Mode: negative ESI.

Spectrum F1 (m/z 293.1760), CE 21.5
mz[293.1768]=51 C17H25O4- precursor | mz[236.1052]=100 C13H16O4-• | mz[221.1546]=65 C14H21O2- (C3H4O2 lost) | mz[200.8583]=32 | mz[134.8930]=7 | mz[59.9442]=8
-> The ion is C17H25O4-. Estimated probability 0.99. Observed at 40.3 min.

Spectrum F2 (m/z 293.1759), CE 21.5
mz[293.1765]=46 C17H25O4- precursor | mz[236.1051]=100 C13H16O4-• | mz[221.1543]=87 C14H21O2- (C3H4O2 lost) | mz[200.8586]=45 | mz[134.8941]=12 | mz[122.1098]=9 |
mz[82.0012]=8
-> Ion C17H25O4-, likely [M-H]- of C17H26O4; structure open. Estimated probability 0.94. Observed at 40.9 min.
Possible structures for C17H26O4 [M-H]- (probability): CC(C)(C)C1=CC(O)(CCC(=O)O)C=C(C(C)(C)C)C1=O 0.35; CCOC(=O)C1=CC(O)(C(C)(C)C)C(=O)C(C(C)(C)C)=C1 0.04; (3,5-ditert-butyl-4-hydroxyphenyl) 3-hydroxypropanoate, CC(C)(C)c1cc(OC(=O)CCO)cc(C(C)(C)C)c1O 0.04; none of these 0.57

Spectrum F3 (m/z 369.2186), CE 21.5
mz[295.1818]=100 C19H23N2O- (C3H6O2 lost) | mz[233.1647]=38 | mz[168.0581]=26 C12H8O-•
-> The ion is C22H29N2O3-. Estimated probability 0.92. Observed at 39.5 min.

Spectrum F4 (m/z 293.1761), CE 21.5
mz[293.1763]=66 C17H25O4- precursor | mz[236.1052]=100 C13H16O4-• | mz[221.1541]=85 C14H21O2- (C3H4O2 lost) | mz[220.1475]=15 C14H20O2-• | mz[200.8583]=22 | mz[117.1060]=7 |
mz[71.0122]=15
-> Ion C17H25O4-, likely [M-H]- of C17H26O4; structure open. Estimated probability 0.98. Observed at 39.4 min.
Possible structures for C17H26O4 [M-H]- (probability): CC(C)(C)C1=CC(O)(CCC(=O)O)C=C(C(C)(C)C)C1=O 0.37; CCOC(=O)C1=CC(O)(C(C)(C)C)C(=O)C(C(C)(C)C)=C1 0.04; (3,5-ditert-butyl-4-hydroxyphenyl) 3-hydroxypropanoate, CC(C)(C)c1cc(OC(=O)CCO)cc(C(C)(C)C)c1O 0.04; none of these 0.55

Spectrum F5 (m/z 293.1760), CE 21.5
mz[293.1764]=43 C17H25O4- precursor | mz[236.1051]=100 C13H16O4-• | mz[221.1541]=57 C14H21O2- (C3H4O2 lost) | mz[220.1470]=13 C14H20O2-• | mz[200.8577]=30 | mz[114.1177]=7 |
mz[86.0879]=7 | mz[71.0468]=34
-> Ion C17H25O4-, likely [M-H]- of C17H26O4; structure open. Estimated probability 0.95. Observed at 40.7 min.
Possible structures for C17H26O4 [M-H]- (probability): CC(C)(C)C1=CC(O)(CCC(=O)O)C=C(C(C)(C)C)C1=O 0.35; CCOC(=O)C1=CC(O)(C(C)(C)C)C(=O)C(C(C)(C)C)=C1 0.04; (3,5-ditert-butyl-4-hydroxyphenyl) 3-hydroxypropanoate, CC(C)(C)c1cc(OC(=O)CCO)cc(C(C)(C)C)c1O 0.04; none of these 0.57

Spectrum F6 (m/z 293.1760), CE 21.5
mz[293.1767]=41 C17H25O4- precursor | mz[236.1050]=100 C13H16O4-• | mz[221.1541]=70 C14H21O2- (C3H4O2 lost) | mz[220.1487]=10 | mz[200.8580]=22 | mz[101.9707]=6
-> Ion C17H25O4-, likely [M-H]- of C17H26O4; structure open. Estimated probability 0.97. Observed at 39.6 min.
Possible structures for C17H26O4 [M-H]- (probability): CC(C)(C)C1=CC(O)(CCC(=O)O)C=C(C(C)(C)C)C1=O 0.36; CCOC(=O)C1=CC(O)(C(C)(C)C)C(=O)C(C(C)(C)C)=C1 0.04; (3,5-ditert-butyl-4-hydroxyphenyl) 3-hydroxypropanoate, CC(C)(C)c1cc(OC(=O)CCO)cc(C(C)(C)C)c1O 0.04; none of these 0.56

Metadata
Species: Solanum lycopersicum
Mass spectrometer: Thermo Q Exactive Plus Orbitrap
Method: C30 reversed phase, negative mode
Treatment: control (no waterlogging)
Strain: Moneymaker
Material: roots
Extract: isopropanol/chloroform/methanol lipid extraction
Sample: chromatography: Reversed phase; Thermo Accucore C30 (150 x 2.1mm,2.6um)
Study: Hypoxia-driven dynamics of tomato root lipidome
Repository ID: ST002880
